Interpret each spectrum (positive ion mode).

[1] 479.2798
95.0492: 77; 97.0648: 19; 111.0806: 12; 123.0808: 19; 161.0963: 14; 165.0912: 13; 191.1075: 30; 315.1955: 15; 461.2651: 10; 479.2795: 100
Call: The ion is C30H39O5+. Likely class: Steroids and steroid derivatives. (p = 1.00). Elutes at 4.7 min.
Peak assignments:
  95.0492 C6H7O+
  97.0648 C6H9O+
  111.0806 C7H11O+
  123.0808 C8H11O+
  161.0963 C11H13O+
  165.0912 C10H13O2+
  191.1075 C12H15O2+
  315.1955 C20H27O3+
  479.2795 C30H39O5+ precursor

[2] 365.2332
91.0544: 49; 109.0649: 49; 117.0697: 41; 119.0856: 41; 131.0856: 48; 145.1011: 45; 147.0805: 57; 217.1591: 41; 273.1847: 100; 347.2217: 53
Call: The ion is C21H33O5+. (p = 1.00). Elutes at 3.9 min.
Peak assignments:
  91.0544 C7H7+
  109.0649 C7H9O+
  117.0697 C9H9+
  119.0856 C9H11+
  131.0856 C10H11+
  145.1011 C11H13+
  147.0805 C10H11O+
  217.1591 C15H21O+
  273.1847 C18H25O2+ (C3H8O3 lost)
  347.2217 C21H31O4+ (H2O lost)

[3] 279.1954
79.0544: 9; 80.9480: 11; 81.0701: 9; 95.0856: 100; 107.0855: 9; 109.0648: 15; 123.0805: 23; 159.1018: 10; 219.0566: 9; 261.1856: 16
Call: The ion is C17H27O3+. (p = 1.00). Elutes at 4.3 min.
Peak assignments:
  79.0544 C6H7+
  81.0701 C6H9+
  95.0856 C7H11+
  107.0855 C8H11+
  109.0648 C7H9O+
  123.0805 C8H11O+
  159.1018 C8H15O3+
  261.1856 C17H25O2+ (H2O lost)

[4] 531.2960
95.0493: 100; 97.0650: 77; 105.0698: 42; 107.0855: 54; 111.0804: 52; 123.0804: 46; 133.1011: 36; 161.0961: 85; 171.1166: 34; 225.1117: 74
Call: The ion is C30H43O8+. (p = 0.99). Elutes at 3.8 min.
Peak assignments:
  95.0493 C6H7O+
  97.0650 C6H9O+
  105.0698 C8H9+
  107.0855 C8H11+
  111.0804 C7H11O+
  123.0804 C8H11O+
  133.1011 C10H13+
  161.0961 C11H13O+
  171.1166 C13H15+
  225.1117 C12H17O4+

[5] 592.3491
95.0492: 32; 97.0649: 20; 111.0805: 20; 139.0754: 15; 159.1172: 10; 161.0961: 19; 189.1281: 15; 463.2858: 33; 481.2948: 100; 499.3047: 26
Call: C32H50NO9+; most likely C32H46O9 as [M+NH4]+. No structure assigned. Likely class: Steroids and steroid derivatives. (p = 0.92). Elutes at 3.8 min.
Peak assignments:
  95.0492 C6H7O+
  97.0649 C6H9O+
  111.0805 C7H11O+
  139.0754 C8H11O2+
  159.1172 C12H15+
  161.0961 C11H13O+
  189.1281 C13H17O+
  463.2858 C30H39O4+
  481.2948 C30H41O5+
  499.3047 C30H43O6+ (C2H7NO3 lost)
Ranked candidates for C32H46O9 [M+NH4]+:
  Cucurbitacin A, CC(=O)OC(C)(C)C=CC(=O)C(C)(O)C1C(O)CC2(C)C3CC=C4C(CC(O)C(=O)C4(C)C)C3(CO)C(=O)CC12C 0.06
  CC(C)(C=CC(=O)C(C)(O)C1C(O)CC2(C)C3CC=C4C(CC(O)C(=O)C4(C)C)C3(C)C(=O)CC12C)OC(=O)CO (in silico) 0.04
  something else 0.90

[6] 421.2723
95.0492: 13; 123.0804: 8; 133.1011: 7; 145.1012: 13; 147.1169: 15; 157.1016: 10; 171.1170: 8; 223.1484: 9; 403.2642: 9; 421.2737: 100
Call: The ion is C28H37O3+. Likely class: Steroids and steroid derivatives. (p = 0.99). Elutes at 4.4 min.
Peak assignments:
  95.0492 C6H7O+
  123.0804 C8H11O+
  133.1011 C10H13+
  145.1012 C11H13+
  147.1169 C11H15+
  157.1016 C12H13+
  171.1170 C13H15+
  223.1484 C17H19+
  403.2642 C28H35O2+ (H2O lost)
  421.2737 C28H37O3+ precursor

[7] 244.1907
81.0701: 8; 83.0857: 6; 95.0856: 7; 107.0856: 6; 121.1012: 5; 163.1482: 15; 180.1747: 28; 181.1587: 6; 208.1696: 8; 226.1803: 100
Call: C13H26NO3+; most likely C13H25NO3 as [M+H]+. No structure assigned. Likely class: Fatty Acyls. (p = 0.99). Elutes at 3.7 min.
Peak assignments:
  81.0701 C6H9+
  83.0857 C6H11+
  95.0856 C7H11+
  107.0856 C8H11+
  163.1482 C12H19+ (CH7NO3 lost)
  180.1747 C12H22N+ (CH2O2 + H2O lost)
  181.1587 C12H21O+ (CH5NO2 lost)
  208.1696 C13H22NO+ (2 H2O lost)
  226.1803 C13H24NO2+ (H2O lost)
Ranked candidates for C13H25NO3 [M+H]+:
  13-amino-13-oxotridecanoic acid, NC(=O)CCCCCCCCCCCC(=O)O (in silico) 0.21
  something else 0.79

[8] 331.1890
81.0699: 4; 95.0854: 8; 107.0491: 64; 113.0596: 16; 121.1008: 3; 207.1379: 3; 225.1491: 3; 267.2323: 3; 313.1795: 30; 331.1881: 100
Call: C18H28NaO4+; most likely C18H28O4 as [M+Na]+. No structure assigned. (p = 0.94). Elutes at 4.2 min.
Peak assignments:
  81.0699 C6H9+
  95.0854 C7H11+
  107.0491 C7H7O+
  113.0596 C6H9O2+
  207.1379 C13H19O2+
  225.1491 C13H21O3+
  331.1881 C18H28NaO4+ precursor

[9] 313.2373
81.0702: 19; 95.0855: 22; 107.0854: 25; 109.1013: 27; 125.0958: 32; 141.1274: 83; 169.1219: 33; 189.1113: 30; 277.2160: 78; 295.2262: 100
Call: The ion is C18H33O4+. (p = 1.00). Elutes at 4.1 min.
Peak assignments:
  81.0702 C6H9+
  95.0855 C7H11+
  107.0854 C8H11+
  109.1013 C8H13+
  125.0958 C8H13O+
  141.1274 C9H17O+
  169.1219 C10H17O2+
  189.1113 C9H17O4+
  277.2160 C18H29O2+ (2 H2O lost)
  295.2262 C18H31O3+ (H2O lost)

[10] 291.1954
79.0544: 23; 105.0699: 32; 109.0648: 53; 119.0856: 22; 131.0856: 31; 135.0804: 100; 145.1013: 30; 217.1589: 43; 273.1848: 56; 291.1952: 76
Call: The ion is C18H27O3+. (p = 1.00). Elutes at 4.2 min.
Peak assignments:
  79.0544 C6H7+
  105.0699 C8H9+
  109.0648 C7H9O+
  119.0856 C9H11+
  131.0856 C10H11+
  135.0804 C9H11O+
  145.1013 C11H13+
  217.1589 C15H21O+ (C3H6O2 lost)
  273.1848 C18H25O2+ (H2O lost)
  291.1952 C18H27O3+ precursor

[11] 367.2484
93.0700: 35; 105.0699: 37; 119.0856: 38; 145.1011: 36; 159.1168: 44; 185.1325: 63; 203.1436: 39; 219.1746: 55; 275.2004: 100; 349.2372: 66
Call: The ion is C21H35O5+. (p = 0.99). Elutes at 4.0 min.
Peak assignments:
  93.0700 C7H9+
  105.0699 C8H9+
  119.0856 C9H11+
  145.1011 C11H13+
  159.1168 C12H15+
  185.1325 C14H17+
  203.1436 C14H19O+
  219.1746 C15H23O+
  275.2004 C18H27O2+ (C3H8O3 lost)
  349.2372 C21H33O4+ (H2O lost)

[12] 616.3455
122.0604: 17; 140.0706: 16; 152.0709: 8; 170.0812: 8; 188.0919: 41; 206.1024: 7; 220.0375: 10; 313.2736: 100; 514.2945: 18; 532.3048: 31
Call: C27H55NO12P+; most likely C27H54NO12P as [M+H]+. No structure assigned. Likely class: Glycerophospholipids. (p = 0.94). Elutes at 5.0 min.
Peak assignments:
  122.0604 C7H8NO+
  140.0706 C7H10NO2+
  152.0709 C8H10NO2+
  170.0812 C8H12NO3+
  188.0919 C8H14NO4+
  206.1024 C8H16NO5+
  220.0375 C7H11NO5P+
  313.2736 C19H37O3+
  514.2945 C26H45NO7P+
  532.3048 C26H47NO8P+ (CH8O4 lost)
Ranked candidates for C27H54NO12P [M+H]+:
  CCCCCCCCCCCCCCCC(=O)OCC(O)COP(=O)(O)OCCNCC1(O)OCC(O)C(O)C1O 0.24
  CCCCCCCCCCCCCCCC(=O)OC(CO)COP(=O)(O)OCCNCC1(O)OCC(O)C(O)C1O 0.09
  something else 0.67

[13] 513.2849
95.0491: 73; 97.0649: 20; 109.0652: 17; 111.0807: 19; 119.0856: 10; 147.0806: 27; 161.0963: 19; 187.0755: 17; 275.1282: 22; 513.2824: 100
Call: The ion is C30H41O7+. (p = 1.00). Elutes at 3.8 min.
Peak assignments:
  95.0491 C6H7O+
  97.0649 C6H9O+
  109.0652 C7H9O+
  111.0807 C7H11O+
  119.0856 C9H11+
  147.0806 C10H11O+
  161.0963 C11H13O+
  187.0755 C12H11O2+
  275.1282 C16H19O4+
  513.2824 C30H41O7+ precursor

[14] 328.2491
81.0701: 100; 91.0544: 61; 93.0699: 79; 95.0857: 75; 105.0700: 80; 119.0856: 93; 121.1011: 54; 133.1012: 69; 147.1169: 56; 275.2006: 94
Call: The ion is C18H34NO4+. (p = 1.00). Elutes at 4.7 min.
Peak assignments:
  81.0701 C6H9+
  91.0544 C7H7+
  93.0699 C7H9+
  95.0857 C7H11+
  105.0700 C8H9+
  119.0856 C9H11+
  133.1012 C10H13+
  147.1169 C11H15+
  275.2006 C18H27O2+ (2 H2O + NH3 lost)

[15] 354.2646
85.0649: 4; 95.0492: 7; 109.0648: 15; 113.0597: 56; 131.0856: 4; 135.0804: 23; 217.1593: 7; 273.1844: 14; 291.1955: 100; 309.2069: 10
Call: The ion is C20H36NO4+. (p = 0.99). Elutes at 4.7 min.
Peak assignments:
  95.0492 C6H7O+
  109.0648 C7H9O+
  113.0597 C6H9O2+
  135.0804 C9H11O+
  273.1844 C18H25O2+ (C2H11NO2 lost)
  291.1955 C18H27O3+ (C2H9NO lost)
  309.2069 C18H29O4+ (C2H7N lost)

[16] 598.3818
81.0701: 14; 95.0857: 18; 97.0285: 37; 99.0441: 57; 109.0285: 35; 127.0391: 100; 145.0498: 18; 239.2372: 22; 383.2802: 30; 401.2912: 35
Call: C28H56NO12+; most likely C28H52O12 as [M+NH4]+. No structure assigned. (p = 0.98). Elutes at 5.2 min.
Peak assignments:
  81.0701 C6H9+
  95.0857 C7H11+
  97.0285 C5H5O2+
  99.0441 C5H7O2+
  109.0285 C6H5O2+
  127.0391 C6H7O3+
  145.0498 C6H9O4+
  239.2372 C16H31O+
  401.2912 C22H41O6+

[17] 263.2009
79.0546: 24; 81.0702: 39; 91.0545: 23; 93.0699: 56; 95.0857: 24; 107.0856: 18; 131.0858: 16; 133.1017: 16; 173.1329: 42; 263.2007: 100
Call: The ion is C17H27O2+. (p = 1.00). Elutes at 4.5 min.
Peak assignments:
  79.0546 C6H7+
  81.0702 C6H9+
  91.0545 C7H7+
  93.0699 C7H9+
  95.0857 C7H11+
  107.0856 C8H11+
  131.0858 C10H11+
  133.1017 C10H13+
  173.1329 C13H17+ (C4H10O2 lost)
  263.2007 C17H27O2+ precursor

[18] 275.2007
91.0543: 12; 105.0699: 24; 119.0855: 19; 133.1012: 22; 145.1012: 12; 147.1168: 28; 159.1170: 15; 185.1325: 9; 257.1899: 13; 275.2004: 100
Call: The ion is C18H27O2+. Likely class: Fatty Acyls. (p = 1.00). Elutes at 4.0 min.
Peak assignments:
  91.0543 C7H7+
  105.0699 C8H9+
  119.0855 C9H11+
  133.1012 C10H13+
  145.1012 C11H13+
  147.1168 C11H15+
  159.1170 C12H15+
  185.1325 C14H17+ (C4H10O2 lost)
  257.1899 C18H25O+ (H2O lost)
  275.2004 C18H27O2+ precursor

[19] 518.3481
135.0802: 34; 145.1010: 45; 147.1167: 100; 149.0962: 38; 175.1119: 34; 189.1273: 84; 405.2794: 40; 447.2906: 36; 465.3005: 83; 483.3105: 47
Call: C30H48NO6+; most likely C30H44O6 as [M+NH4]+. No structure assigned. (p = 0.99). Elutes at 4.3 min.
Peak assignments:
  135.0802 C9H11O+
  145.1010 C11H13+
  147.1167 C11H15+
  149.0962 C10H13O+
  175.1119 C12H15O+
  189.1273 C13H17O+
  405.2794 C28H37O2+
  447.2906 C30H39O3+ (H9NO3 lost)
  465.3005 C30H41O4+ (2 H2O + NH3 lost)
  483.3105 C30H43O5+ (H2O + NH3 lost)
Ranked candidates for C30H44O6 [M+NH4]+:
  CC(C)C=CC(=O)C(C)(O)C1C(O)CC2(C)C3CC=C4C(CC(O)C(=O)C4(C)C)C3(C)C(=O)CC12C 0.26
  something else 0.74

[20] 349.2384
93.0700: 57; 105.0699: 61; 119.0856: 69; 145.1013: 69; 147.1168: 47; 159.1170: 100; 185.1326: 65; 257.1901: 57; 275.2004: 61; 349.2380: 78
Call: Tentative composition C21H33O4+. (p = 0.80). Elutes at 4.0 min.
Peak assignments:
  93.0700 C7H9+
  105.0699 C8H9+
  119.0856 C9H11+
  145.1013 C11H13+
  147.1168 C11H15+
  159.1170 C12H15+
  185.1326 C14H17+
  257.1901 C18H25O+ (C3H8O3 lost)
  275.2004 C18H27O2+ (C3H6O2 lost)
  349.2380 C21H33O4+ precursor

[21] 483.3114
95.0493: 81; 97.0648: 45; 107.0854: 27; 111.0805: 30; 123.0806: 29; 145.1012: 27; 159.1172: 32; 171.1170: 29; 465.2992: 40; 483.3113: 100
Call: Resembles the [M+H-H2O]+ spectrum of Cucurbitacin I (CC(C)(O)C=CC(=O)C(C)(O)C1C(O)CC2(C)C3CC=C4C(C=C(O)C(=O)C4(C)C)C3(C)C(=O)CC12C, m/z 497.2898); the precursor differs by +H2 -O. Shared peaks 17, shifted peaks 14. That gives C30H43O5+. The scaffold is a hypothesis. Elutes at 3.8 min.
Peak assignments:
  95.0493 C6H7O+
  97.0648 C6H9O+
  107.0854 C8H11+
  111.0805 C7H11O+
  123.0806 C8H11O+
  145.1012 C11H13+
  159.1172 C12H15+
  171.1170 C13H15+
  465.2992 C30H41O4+ (H2O lost)
  483.3113 C30H43O5+ precursor

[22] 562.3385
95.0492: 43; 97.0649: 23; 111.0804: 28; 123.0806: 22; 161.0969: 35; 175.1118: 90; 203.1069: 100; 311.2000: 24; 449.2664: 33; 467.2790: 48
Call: C31H48NO8+; most likely C31H44O8 as [M+NH4]+. No structure assigned. (p = 0.98). Elutes at 4.8 min.
Peak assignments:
  95.0492 C6H7O+
  97.0649 C6H9O+
  111.0804 C7H11O+
  123.0806 C8H11O+
  161.0969 C11H13O+
  175.1118 C12H15O+
  203.1069 C13H15O2+
  311.2000 C21H27O2+
  467.2790 C29H39O5+ (C2H9NO3 lost)
Ranked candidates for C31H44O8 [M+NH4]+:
  CC(=O)OC(C)(C)C=CC(=O)C(C)(O)C1C(O)CC2(C)C3CC=C4C(CC(O)C(=O)C4(C)C)C3C(=O)CC12C 0.24
  CC(=O)OC(C)C=CC(=O)C(C)(O)C1C(O)CC2(C)C3CC=C4C(CC(O)C(=O)C4(C)C)C3(C)C(=O)CC12C 0.05
  something else 0.71

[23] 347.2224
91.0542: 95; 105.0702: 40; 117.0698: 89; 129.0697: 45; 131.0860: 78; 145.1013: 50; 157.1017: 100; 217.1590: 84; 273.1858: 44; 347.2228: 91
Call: The ion is C21H31O4+. (p = 0.99). Elutes at 3.9 min.
Peak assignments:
  91.0542 C7H7+
  105.0702 C8H9+
  117.0698 C9H9+
  129.0697 C10H9+
  131.0860 C10H11+
  145.1013 C11H13+
  157.1017 C12H13+
  217.1590 C15H21O+
  273.1858 C18H25O2+ (C3H6O2 lost)
  347.2228 C21H31O4+ precursor

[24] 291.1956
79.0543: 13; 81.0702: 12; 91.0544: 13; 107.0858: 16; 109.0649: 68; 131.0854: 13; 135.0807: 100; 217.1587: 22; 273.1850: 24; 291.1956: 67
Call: The ion is C18H27O3+. (p = 1.00). Elutes at 4.7 min.
Peak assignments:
  79.0543 C6H7+
  81.0702 C6H9+
  91.0544 C7H7+
  107.0858 C8H11+
  109.0649 C7H9O+
  131.0854 C10H11+
  135.0807 C9H11O+
  217.1587 C15H21O+ (C3H6O2 lost)
  273.1850 C18H25O2+ (H2O lost)
  291.1956 C18H27O3+ precursor

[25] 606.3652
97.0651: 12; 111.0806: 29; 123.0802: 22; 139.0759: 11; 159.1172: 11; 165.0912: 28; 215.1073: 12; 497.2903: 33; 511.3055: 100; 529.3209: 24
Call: C33H52NO9+; most likely C33H48O9 as [M+NH4]+. No structure assigned. (p = 0.97). Elutes at 4.8 min.
Peak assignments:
  97.0651 C6H9O+
  111.0806 C7H11O+
  123.0802 C8H11O+
  139.0759 C8H11O2+
  159.1172 C12H15+
  165.0912 C10H13O2+
  215.1073 C14H15O2+
  497.2903 C30H41O6+
  511.3055 C31H43O6+ (C2H9NO3 lost)

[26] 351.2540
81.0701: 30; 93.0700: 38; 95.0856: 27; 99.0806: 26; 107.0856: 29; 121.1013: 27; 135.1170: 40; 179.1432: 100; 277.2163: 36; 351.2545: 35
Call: The ion is C21H35O4+. (p = 1.00). Elutes at 5.0 min.
Peak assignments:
  81.0701 C6H9+
  93.0700 C7H9+
  95.0856 C7H11+
  99.0806 C6H11O+
  107.0856 C8H11+
  135.1170 C10H15+
  179.1432 C12H19O+
  277.2163 C18H29O2+ (C3H6O2 lost)
  351.2545 C21H35O4+ precursor

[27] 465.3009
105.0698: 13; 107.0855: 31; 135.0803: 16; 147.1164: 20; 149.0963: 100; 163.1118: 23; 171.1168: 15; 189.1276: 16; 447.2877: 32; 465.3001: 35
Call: The ion is C30H41O4+. (p = 1.00). Elutes at 4.0 min.
Peak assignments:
  105.0698 C8H9+
  107.0855 C8H11+
  135.0803 C9H11O+
  147.1164 C11H15+
  149.0963 C10H13O+
  163.1118 C11H15O+
  171.1168 C13H15+
  189.1276 C13H17O+
  447.2877 C30H39O3+ (H2O lost)
  465.3001 C30H41O4+ precursor

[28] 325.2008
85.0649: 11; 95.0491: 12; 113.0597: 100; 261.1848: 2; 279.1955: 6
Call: Tentative composition C18H29O5+. (p = 0.87). Elutes at 4.1 min.
Peak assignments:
  85.0649 C5H9O+
  95.0491 C6H7O+
  113.0597 C6H9O2+
  279.1955 C17H27O3+ (CH2O2 lost)

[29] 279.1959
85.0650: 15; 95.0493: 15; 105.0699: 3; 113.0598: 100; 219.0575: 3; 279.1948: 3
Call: The ion is C17H27O3+. (p = 0.99). Elutes at 4.9 min.
Peak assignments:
  85.0650 C5H9O+
  95.0493 C6H7O+
  113.0598 C6H9O2+
  279.1948 C17H27O3+ precursor

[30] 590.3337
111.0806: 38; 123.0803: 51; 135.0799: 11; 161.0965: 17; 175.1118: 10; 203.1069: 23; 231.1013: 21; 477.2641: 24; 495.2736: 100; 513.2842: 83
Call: C32H48NO9+; most likely C32H44O9 as [M+NH4]+. No structure assigned. Likely class: Steroids and steroid derivatives. (p = 0.99). Elutes at 3.7 min.
Peak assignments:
  111.0806 C7H11O+
  123.0803 C8H11O+
  135.0799 C9H11O+
  161.0965 C11H13O+
  175.1118 C12H15O+
  203.1069 C13H15O2+
  231.1013 C14H15O3+
  477.2641 C30H37O5+
  495.2736 C30H39O6+ (C2H9NO3 lost)
  513.2842 C30H41O7+ (C2H7NO2 lost)
Ranked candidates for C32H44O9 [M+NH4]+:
  CC(=O)OC(C)(C)C=CC(=O)C(C)(O)C1C(O)CC2(C)C3C(O)C=C4C(C=C(O)C(=O)C4(C)C)C3(C)C(=O)CC12C 0.16
  something else 0.84

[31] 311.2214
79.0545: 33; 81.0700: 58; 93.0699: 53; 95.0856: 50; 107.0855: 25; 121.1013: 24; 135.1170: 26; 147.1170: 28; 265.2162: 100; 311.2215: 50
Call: The ion is C18H31O4+. (p = 1.00). Elutes at 4.3 min.
Peak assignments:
  79.0545 C6H7+
  81.0700 C6H9+
  93.0699 C7H9+
  95.0856 C7H11+
  107.0855 C8H11+
  135.1170 C10H15+
  147.1170 C11H15+
  265.2162 C17H29O2+ (CH2O2 lost)
  311.2215 C18H31O4+ precursor

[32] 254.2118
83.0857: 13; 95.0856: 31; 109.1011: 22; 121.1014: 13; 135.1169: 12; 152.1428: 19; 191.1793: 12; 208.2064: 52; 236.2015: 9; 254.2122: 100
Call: The ion is C15H28NO2+. (p = 0.99). Elutes at 4.4 min.
Peak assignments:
  83.0857 C6H11+
  95.0856 C7H11+
  109.1011 C8H13+
  135.1169 C10H15+
  152.1428 C10H18N+
  191.1793 C14H23+ (CH5NO2 lost)
  208.2064 C14H26N+ (CH2O2 lost)
  236.2015 C15H26NO+ (H2O lost)
  254.2122 C15H28NO2+ precursor

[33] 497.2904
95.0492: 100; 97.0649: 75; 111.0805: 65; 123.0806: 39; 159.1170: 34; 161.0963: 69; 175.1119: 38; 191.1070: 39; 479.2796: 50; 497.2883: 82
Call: The ion is C30H41O6+. Likely class: Steroids and steroid derivatives. (p = 1.00). Elutes at 4.7 min.
Peak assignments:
  95.0492 C6H7O+
  97.0649 C6H9O+
  111.0805 C7H11O+
  123.0806 C8H11O+
  159.1170 C12H15+
  161.0963 C11H13O+
  175.1119 C12H15O+
  191.1070 C12H15O2+
  479.2796 C30H39O5+ (H2O lost)
  497.2883 C30H41O6+ precursor

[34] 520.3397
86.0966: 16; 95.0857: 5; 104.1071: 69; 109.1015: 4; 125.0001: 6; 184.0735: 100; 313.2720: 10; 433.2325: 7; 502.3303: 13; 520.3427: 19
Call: [M+H]+ of LPC 18:2, C26H50NO7P (rule-based lipid annotation). Double-bond position and branching are not determined. Elutes at 5.0 min.
Peak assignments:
  86.0966 C5H12N+
  95.0857 C7H11+
  104.1071 C5H14NO+
  109.1015 C8H13+
  125.0001 C2H6O4P+
  184.0735 C5H15NO4P+
  502.3303 C26H49NO6P+ (H2O lost)
  520.3427 C26H51NO7P+ precursor

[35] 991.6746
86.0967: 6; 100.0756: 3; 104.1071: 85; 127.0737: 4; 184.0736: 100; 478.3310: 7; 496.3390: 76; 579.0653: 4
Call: The ion is C48H101N2O14P2+. (p = 0.98). Elutes at 5.1 min.
Peak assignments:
  86.0967 C5H12N+
  104.1071 C5H14NO+
  184.0736 C5H15NO4P+
  496.3390 C24H51NO7P+

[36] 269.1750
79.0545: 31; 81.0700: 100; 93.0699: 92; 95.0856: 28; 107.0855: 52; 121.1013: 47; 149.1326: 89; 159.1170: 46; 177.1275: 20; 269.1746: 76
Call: The ion is C15H25O4+. (p = 1.00). Elutes at 3.7 min.
Peak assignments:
  79.0545 C6H7+
  81.0700 C6H9+
  93.0699 C7H9+
  95.0856 C7H11+
  107.0855 C8H11+
  149.1326 C11H17+
  159.1170 C12H15+
  177.1275 C12H17O+ (C3H8O3 lost)
  269.1746 C15H25O4+ precursor

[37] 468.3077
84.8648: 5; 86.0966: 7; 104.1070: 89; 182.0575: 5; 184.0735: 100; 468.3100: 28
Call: lysophosphatidylcholine; LPC 14:0; C22H46NO7P; [M+H]+. Elutes at 4.9 min.
Peak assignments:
  86.0966 C5H12N+
  104.1070 C5H14NO+
  182.0575 C5H13NO4P+
  184.0735 C5H15NO4P+
  468.3100 C22H47NO7P+ precursor

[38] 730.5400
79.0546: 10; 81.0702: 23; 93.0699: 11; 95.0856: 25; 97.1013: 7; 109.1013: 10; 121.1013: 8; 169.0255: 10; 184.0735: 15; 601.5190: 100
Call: The ion is C40H77NO8P+. (p = 0.95). Elutes at 5.1 min.
Peak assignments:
  79.0546 C6H7+
  81.0702 C6H9+
  93.0699 C7H9+
  95.0856 C7H11+
  97.1013 C7H13+
  109.1013 C8H13+
  169.0255 C4H10O5P+
  184.0735 C5H15NO4P+
  601.5190 C39H69O4+

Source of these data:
Sample origin: Cucumis melo
Mass spectrometer: Q Exactive
Preparation in this study: Melon root extracts analysed by LC-MS/MS on a Q Exactive; root sections start, middle and end sampled 5 days after bacterization.
Run details: material: root, middle section; time: 5 days
Dataset: bacterized roots
